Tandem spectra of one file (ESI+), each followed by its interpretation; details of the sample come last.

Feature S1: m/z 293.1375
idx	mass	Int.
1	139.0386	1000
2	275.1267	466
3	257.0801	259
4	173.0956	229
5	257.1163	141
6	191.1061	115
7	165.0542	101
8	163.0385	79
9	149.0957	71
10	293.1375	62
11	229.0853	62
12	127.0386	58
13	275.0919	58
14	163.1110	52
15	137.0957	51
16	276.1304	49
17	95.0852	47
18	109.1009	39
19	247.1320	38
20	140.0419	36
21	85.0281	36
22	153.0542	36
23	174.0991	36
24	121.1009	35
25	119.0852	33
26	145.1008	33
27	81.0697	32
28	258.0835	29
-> Ion formula C16H21O5+; adduct and structure open. RT 291 s.
Peak formulas, by exact mass: 293.1375: C16H21O5+ (precursor); 275.1267: C16H19O4+ (loss of H2O); 257.1163: C16H17O3+ (loss of 2 H2O); 229.0853: C14H13O3+ (loss of C2H8O2); 191.1061: C12H15O2+; 173.0956: C12H13O+; 165.0542: C9H9O3+; 163.1110: C11H15O+; 163.0385: C9H7O3+; 149.0957: C10H13O+; 139.0386: C7H7O3+; 137.0957: C9H13O+; 127.0386: C6H7O3+; 95.0852: C7H11+

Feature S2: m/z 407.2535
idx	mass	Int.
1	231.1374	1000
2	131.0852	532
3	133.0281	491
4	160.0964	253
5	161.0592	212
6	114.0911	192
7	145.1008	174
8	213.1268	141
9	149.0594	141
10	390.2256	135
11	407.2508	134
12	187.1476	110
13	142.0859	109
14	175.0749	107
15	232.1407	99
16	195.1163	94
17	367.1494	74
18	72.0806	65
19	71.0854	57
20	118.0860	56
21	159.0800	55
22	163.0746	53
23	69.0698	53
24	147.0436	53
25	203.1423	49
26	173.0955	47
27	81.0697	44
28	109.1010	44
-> Ion formula C22H35N2O5+; adduct and structure open. RT 333 s.
Peak formulas, by exact mass: 407.2508: C22H35N2O5+ (precursor); 390.2256: C22H32NO5+ (loss of NH3); 231.1374: C15H19O2+; 213.1268: C15H17O+; 203.1423: C14H19O+; 195.1163: C15H15+; 187.1476: C14H19+; 175.0749: C11H11O2+; 173.0955: C12H13O+; 163.0746: C10H11O2+; 161.0592: C10H9O2+; 160.0964: C7H14NO3+; 159.0800: C11H11O+; 149.0594: C9H9O2+; 147.0436: C9H7O2+; 145.1008: C11H13+; 142.0859: C7H12NO2+; 133.0281: C8H5O2+; 131.0852: C10H11+; 118.0860: C5H12NO2+; 114.0911: C6H12NO+; 109.1010: C8H13+; 81.0697: C6H9+; 72.0806: C4H10N+; 71.0854: C5H11+; 69.0698: C5H9+

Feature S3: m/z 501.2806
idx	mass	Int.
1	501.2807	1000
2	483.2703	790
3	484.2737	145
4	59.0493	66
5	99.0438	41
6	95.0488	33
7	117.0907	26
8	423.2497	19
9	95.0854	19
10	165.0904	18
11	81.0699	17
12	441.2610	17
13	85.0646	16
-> Likely formula C27H42O7 ([M+Na]+, ion C27H42NaO7+). Class: Steroids and steroid derivatives. RT 291 s.
Ranked candidates for C27H42O7 [M+Na]+: CC(C)(O)CCC(O)C(C)(O)C1CCC2(O)C3=CC(=O)C4CC(=O)C(O)CC4(C)C3CCC12C (0.27); CC1(C)CCC(C(C)(O)C2CCC3(O)C4=CC(=O)C5(O)CC(O)C(O)CC5(C)C4CCC23C)O1 (0.06); CC(C)(O)CCC(O)C(C)(O)C1CC=C2C3=C(CCC21C)C1(C)CC(O)C(O)CC1(O)C(=O)C3 (0.05); none of these (0.62)
Peak formulas, by exact mass: 501.2807: C27H42NaO7+ (precursor); 483.2703: C27H40NaO6+ (loss of H2O); 99.0438: C5H7O2+; 95.0488: C6H7O+; 59.0493: C3H7O+

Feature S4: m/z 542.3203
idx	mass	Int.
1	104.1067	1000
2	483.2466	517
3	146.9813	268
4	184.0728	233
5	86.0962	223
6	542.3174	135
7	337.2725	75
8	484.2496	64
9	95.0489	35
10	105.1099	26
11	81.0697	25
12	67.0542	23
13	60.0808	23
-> Likely formula C26H50NO7P ([M+Na]+, ion C26H50NNaO7P+). Class: Glycerophospholipids. RT 375 s.
Peak formulas, by exact mass: 542.3174: C26H50NNaO7P+ (precursor); 483.2466: C23H41NaO7P+ (loss of C3H9N); 337.2725: C21H37O3+; 146.9813: C2H5NaO4P+; 104.1067: C5H14NO+; 86.0962: C5H12N+

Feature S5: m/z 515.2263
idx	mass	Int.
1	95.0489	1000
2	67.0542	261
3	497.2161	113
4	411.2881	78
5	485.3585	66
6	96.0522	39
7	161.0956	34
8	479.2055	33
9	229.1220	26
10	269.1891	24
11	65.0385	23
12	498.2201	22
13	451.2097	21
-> Ion formula C28H35O9+; adduct and structure open. RT 373 s.
Peak formulas, by exact mass: 497.2161: C28H33O8+ (loss of H2O); 95.0489: C6H7O+; 67.0542: C5H7+

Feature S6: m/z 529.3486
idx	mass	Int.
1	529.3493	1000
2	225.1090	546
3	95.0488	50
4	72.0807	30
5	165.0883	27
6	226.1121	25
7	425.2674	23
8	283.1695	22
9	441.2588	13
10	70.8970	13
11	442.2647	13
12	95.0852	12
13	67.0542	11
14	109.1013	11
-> Likely formula C30H50O6 ([M+Na]+, ion C30H50NaO6+). RT 379 s.
Peak formulas, by exact mass: 529.3493: C30H50NaO6+ (precursor); 283.1695: C19H23O2+; 225.1090: C10H18NaO4+; 165.0883: C8H14NaO2+; 95.0488: C6H7O+

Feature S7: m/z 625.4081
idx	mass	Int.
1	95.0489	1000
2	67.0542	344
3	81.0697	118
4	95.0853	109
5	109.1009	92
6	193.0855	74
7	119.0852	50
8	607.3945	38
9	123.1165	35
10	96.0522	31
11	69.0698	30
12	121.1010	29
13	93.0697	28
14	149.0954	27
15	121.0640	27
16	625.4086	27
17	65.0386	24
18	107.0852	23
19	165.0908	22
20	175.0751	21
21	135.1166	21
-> Ion formula probably C38H57O7+. RT 565 s.
Peak formulas, by exact mass: 625.4086: C38H57O7+ (precursor); 193.0855: C11H13O3+; 119.0852: C9H11+; 109.1009: C8H13+; 95.0853: C7H11+; 95.0489: C6H7O+; 81.0697: C6H9+; 67.0542: C5H7+

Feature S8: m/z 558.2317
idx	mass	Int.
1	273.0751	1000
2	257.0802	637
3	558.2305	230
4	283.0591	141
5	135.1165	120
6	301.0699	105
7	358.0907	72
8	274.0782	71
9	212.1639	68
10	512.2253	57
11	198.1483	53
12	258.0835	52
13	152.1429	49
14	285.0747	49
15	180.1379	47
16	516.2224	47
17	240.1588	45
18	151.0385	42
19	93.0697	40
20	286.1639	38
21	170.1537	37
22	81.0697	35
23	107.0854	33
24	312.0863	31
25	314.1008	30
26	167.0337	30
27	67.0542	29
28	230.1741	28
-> Ion formula C29H36NO10+; adduct and structure open. RT 343 s.
Peak formulas, by exact mass: 558.2305: C29H36NO10+ (precursor); 516.2224: C27H34NO9+ (loss of C2H2O); 512.2253: C28H34NO8+ (loss of CH2O2); 358.0907: C18H16NO7+; 301.0699: C16H13O6+; 285.0747: C16H13O5+; 283.0591: C16H11O5+; 273.0751: C15H13O5+; 257.0802: C15H13O4+; 240.1588: C13H22NO3+; 212.1639: C12H22NO2+; 198.1483: C11H20NO2+; 180.1379: C11H18NO+; 152.1429: C10H18N+; 151.0385: C8H7O3+; 135.1165: C10H15+; 93.0697: C7H9+

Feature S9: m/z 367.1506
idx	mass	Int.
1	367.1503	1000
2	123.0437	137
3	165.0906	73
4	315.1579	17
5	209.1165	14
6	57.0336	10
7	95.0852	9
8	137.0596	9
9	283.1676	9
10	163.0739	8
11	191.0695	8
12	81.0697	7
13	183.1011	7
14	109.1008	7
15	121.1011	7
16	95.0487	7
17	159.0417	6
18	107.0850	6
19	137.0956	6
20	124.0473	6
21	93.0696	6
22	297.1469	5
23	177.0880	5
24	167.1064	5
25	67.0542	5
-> Likely formula C20H24O5 ([M+Na]+, ion C20H24NaO5+). RT 306 s.
Peak formulas, by exact mass: 367.1503: C20H24NaO5+ (precursor); 315.1579: C19H23O4+ (loss of CHNaO); 283.1676: C19H23O2+ (loss of CHNaO3); 209.1165: C12H17O3+; 191.0695: C11H11O3+; 183.1011: C10H15O3+; 165.0906: C10H13O2+; 159.0417: C8H8NaO2+; 137.0956: C9H13O+; 137.0596: C8H9O2+; 123.0437: C7H7O2+; 121.1011: C9H13+; 109.1008: C8H13+; 107.0850: C8H11+; 95.0852: C7H11+; 95.0487: C6H7O+; 93.0696: C7H9+; 81.0697: C6H9+; 57.0336: C3H5O+

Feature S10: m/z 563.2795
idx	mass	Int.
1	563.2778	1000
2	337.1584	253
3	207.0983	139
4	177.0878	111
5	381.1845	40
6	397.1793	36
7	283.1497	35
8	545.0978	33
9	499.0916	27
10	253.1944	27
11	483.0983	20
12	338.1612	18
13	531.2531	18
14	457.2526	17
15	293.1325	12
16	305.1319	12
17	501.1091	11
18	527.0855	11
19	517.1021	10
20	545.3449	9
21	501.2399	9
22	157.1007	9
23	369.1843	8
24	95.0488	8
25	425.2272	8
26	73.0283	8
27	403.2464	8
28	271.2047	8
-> No annotation. RT 339 s.

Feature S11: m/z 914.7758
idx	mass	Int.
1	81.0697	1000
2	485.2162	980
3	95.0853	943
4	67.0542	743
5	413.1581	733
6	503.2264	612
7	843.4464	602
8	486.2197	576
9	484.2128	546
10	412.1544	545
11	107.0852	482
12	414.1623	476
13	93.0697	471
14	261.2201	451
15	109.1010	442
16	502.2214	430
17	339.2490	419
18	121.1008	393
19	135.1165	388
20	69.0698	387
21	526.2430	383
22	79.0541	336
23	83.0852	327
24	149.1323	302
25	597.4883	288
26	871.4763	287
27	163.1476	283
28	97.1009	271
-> Ion formula C57H104NO7+; adduct and structure open. RT 693 s.
Peak formulas, by exact mass: 261.2201: C18H29O+; 163.1476: C12H19+; 149.1323: C11H17+; 135.1165: C10H15+; 121.1008: C9H13+; 109.1010: C8H13+; 107.0852: C8H11+; 97.1009: C7H13+; 95.0853: C7H11+; 93.0697: C7H9+; 83.0852: C6H11+; 81.0697: C6H9+; 79.0541: C6H7+; 69.0698: C5H9+; 67.0542: C5H7+

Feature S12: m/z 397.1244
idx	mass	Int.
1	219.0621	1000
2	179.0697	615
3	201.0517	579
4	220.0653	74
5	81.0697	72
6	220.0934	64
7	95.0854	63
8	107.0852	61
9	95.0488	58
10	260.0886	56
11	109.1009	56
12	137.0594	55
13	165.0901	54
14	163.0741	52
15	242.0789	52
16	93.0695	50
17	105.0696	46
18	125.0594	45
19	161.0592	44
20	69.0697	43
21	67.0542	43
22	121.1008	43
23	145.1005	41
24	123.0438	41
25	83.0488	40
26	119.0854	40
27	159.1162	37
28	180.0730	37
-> Likely formula C20H22O7 ([M+Na]+, ion C20H22NaO7+). RT 302 s.
Peak formulas, by exact mass: 219.0621: C10H12NaO4+; 201.0517: C10H10NaO3+; 179.0697: C10H11O3+; 165.0901: C10H13O2+; 163.0741: C10H11O2+; 161.0592: C10H9O2+; 145.1005: C11H13+; 137.0594: C8H9O2+; 125.0594: C7H9O2+; 123.0438: C7H7O2+; 121.1008: C9H13+; 109.1009: C8H13+; 107.0852: C8H11+; 105.0696: C8H9+; 95.0854: C7H11+; 95.0488: C6H7O+; 93.0695: C7H9+; 83.0488: C5H7O+; 81.0697: C6H9+; 69.0697: C5H9+; 67.0542: C5H7+

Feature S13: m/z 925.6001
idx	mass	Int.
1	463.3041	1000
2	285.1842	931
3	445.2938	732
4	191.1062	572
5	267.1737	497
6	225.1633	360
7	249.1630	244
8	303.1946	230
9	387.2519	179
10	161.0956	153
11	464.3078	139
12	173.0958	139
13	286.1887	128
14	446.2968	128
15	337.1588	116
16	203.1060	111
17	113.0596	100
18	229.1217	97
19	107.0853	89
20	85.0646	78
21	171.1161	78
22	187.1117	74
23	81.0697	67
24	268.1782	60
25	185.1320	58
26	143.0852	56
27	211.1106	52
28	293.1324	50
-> Ion formula C54H85O12+; adduct and structure open. Class: Steroids and steroid derivatives. RT 326 s.
Peak formulas, by exact mass: 463.3041: C27H43O6+; 445.2938: C27H41O5+; 387.2519: C24H35O4+; 337.1588: C25H21O+; 303.1946: C19H27O3+; 293.1324: C23H17+; 285.1842: C19H25O2+; 267.1737: C19H23O+; 249.1630: C19H21+; 229.1217: C15H17O2+; 225.1633: C17H21+; 211.1106: C15H15O+; 203.1060: C13H15O2+; 191.1062: C12H15O2+; 187.1117: C13H15O+; 185.1320: C14H17+; 173.0958: C12H13O+; 171.1161: C13H15+; 161.0956: C11H13O+; 143.0852: C11H11+; 113.0596: C6H9O2+; 107.0853: C8H11+; 85.0646: C5H9O+; 81.0697: C6H9+

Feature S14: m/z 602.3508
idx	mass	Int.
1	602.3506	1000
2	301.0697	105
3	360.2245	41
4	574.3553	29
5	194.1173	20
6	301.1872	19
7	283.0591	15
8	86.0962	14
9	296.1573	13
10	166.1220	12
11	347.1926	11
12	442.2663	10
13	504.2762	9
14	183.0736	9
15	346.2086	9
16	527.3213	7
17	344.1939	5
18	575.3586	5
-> Likely formula C29H49N5O7 ([M+Na]+, ion C29H49N5NaO7+). Class: Peptidomimetics. RT 327 s.
Peak formulas, by exact mass: 602.3506: C29H49N5NaO7+ (precursor); 574.3553: C28H49N5NaO6+ (loss of CO); 527.3213: C29H43N4O5+ (loss of H6NNaO2); 504.2762: C23H39N5NaO6+ (loss of C6H10O); 344.1939: C17H27N3NaO3+; 296.1573: C12H23N3NaO4+; 194.1173: C11H16NO2+; 183.0736: C6H12N2NaO3+; 166.1220: C10H16NO+; 86.0962: C5H12N+

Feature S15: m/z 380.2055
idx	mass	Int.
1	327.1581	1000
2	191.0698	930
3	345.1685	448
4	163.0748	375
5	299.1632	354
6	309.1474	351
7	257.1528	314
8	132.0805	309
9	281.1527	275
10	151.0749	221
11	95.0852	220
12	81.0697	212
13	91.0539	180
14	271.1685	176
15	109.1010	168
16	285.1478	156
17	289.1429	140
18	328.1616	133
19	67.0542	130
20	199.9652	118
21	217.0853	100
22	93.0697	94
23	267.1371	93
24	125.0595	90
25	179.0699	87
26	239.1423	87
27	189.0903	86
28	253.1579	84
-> Ion formula C20H30NO6+; adduct and structure open. RT 320 s.
Peak formulas, by exact mass: 345.1685: C20H25O5+ (loss of H2O + NH3); 327.1581: C20H23O4+ (loss of 2 H2O + NH3); 309.1474: C20H21O3+ (loss of H9NO3); 299.1632: C19H23O3+ (loss of CH7NO3); 289.1429: C17H21O4+ (loss of C3H9NO2); 285.1478: C18H21O3+ (loss of C2H9NO3); 281.1527: C19H21O2+ (loss of CH9NO4); 271.1685: C18H23O2+; 267.1371: C18H19O2+; 257.1528: C17H21O2+; 253.1579: C18H21O+; 239.1423: C17H19O+; 217.0853: C13H13O3+; 191.0698: C11H11O3+; 189.0903: C12H13O2+; 179.0699: C10H11O3+; 163.0748: C10H11O2+; 151.0749: C9H11O2+; 125.0595: C7H9O2+; 109.1010: C8H13+; 95.0852: C7H11+; 93.0697: C7H9+; 91.0539: C7H7+; 81.0697: C6H9+; 67.0542: C5H7+

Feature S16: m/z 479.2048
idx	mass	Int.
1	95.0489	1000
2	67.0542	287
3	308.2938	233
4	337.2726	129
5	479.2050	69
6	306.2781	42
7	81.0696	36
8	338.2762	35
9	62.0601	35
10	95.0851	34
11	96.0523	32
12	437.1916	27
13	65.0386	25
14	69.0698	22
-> Ion formula C28H31O7+; adduct and structure open. RT 378 s.
Peak formulas, by exact mass: 479.2050: C28H31O7+ (precursor); 95.0489: C6H7O+; 67.0542: C5H7+

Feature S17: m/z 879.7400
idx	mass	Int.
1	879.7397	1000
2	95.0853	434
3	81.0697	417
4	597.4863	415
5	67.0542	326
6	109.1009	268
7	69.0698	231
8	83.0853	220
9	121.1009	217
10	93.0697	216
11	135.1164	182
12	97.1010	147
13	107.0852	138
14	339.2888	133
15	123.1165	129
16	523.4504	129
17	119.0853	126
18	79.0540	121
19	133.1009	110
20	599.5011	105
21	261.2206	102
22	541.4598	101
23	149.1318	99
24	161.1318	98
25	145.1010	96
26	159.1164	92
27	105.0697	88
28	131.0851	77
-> Likely formula C57H98O6 ([M+H]+, ion C57H99O6+). RT 713 s.
Peak formulas, by exact mass: 879.7397: C57H99O6+ (precursor); 599.5011: C39H67O4+; 597.4863: C39H65O4+; 541.4598: C36H61O3+; 523.4504: C36H59O2+; 339.2888: C21H39O3+; 261.2206: C18H29O+; 161.1318: C12H17+; 159.1164: C12H15+; 149.1318: C11H17+; 145.1010: C11H13+; 135.1164: C10H15+; 133.1009: C10H13+; 131.0851: C10H11+; 123.1165: C9H15+; 121.1009: C9H13+; 119.0853: C9H11+; 109.1009: C8H13+; 107.0852: C8H11+; 105.0697: C8H9+; 97.1010: C7H13+; 95.0853: C7H11+; 93.0697: C7H9+; 83.0853: C6H11+; 81.0697: C6H9+; 79.0540: C6H7+; 69.0698: C5H9+; 67.0542: C5H7+

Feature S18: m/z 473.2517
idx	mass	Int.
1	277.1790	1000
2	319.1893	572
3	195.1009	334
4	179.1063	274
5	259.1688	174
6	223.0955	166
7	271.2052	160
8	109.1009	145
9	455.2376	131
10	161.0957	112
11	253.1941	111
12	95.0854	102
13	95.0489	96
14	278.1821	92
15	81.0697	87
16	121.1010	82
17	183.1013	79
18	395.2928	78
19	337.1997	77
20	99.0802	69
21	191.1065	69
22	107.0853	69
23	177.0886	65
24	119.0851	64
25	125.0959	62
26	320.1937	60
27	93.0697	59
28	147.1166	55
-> Ion formula C27H37O7+; adduct and structure open. RT 337 s.
Peak formulas, by exact mass: 337.1997: C19H29O5+; 319.1893: C19H27O4+; 277.1790: C17H25O3+; 271.2052: C19H27O+; 259.1688: C17H23O2+; 253.1941: C19H25+; 223.0955: C12H15O4+; 195.1009: C11H15O3+; 191.1065: C12H15O2+; 183.1013: C10H15O3+; 179.1063: C11H15O2+; 161.0957: C11H13O+; 147.1166: C11H15+; 125.0959: C8H13O+; 121.1010: C9H13+; 119.0851: C9H11+; 109.1009: C8H13+; 107.0853: C8H11+; 99.0802: C6H11O+; 95.0854: C7H11+; 95.0489: C6H7O+; 93.0697: C7H9+; 81.0697: C6H9+

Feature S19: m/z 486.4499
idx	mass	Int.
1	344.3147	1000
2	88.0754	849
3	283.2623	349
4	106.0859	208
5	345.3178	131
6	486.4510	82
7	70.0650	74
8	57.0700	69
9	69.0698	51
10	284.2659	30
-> Ion formula probably C29H60NO4+. RT 490 s.
Peak formulas, by exact mass: 486.4510: C29H60NO4+ (precursor); 344.3147: C20H42NO3+; 283.2623: C18H35O2+; 106.0859: C4H12NO2+; 88.0754: C4H10NO+; 70.0650: C4H8N+; 69.0698: C5H9+; 57.0700: C4H9+

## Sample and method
Organism or sample type: Alternaria
Acquired on: Q Exactive
Material: fungal culture extract
Extract: ethyl acetate
Method: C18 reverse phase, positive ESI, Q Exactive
Time: 3 weeks
Data set: Chemical and Genetic Fungal Diversity
MassIVE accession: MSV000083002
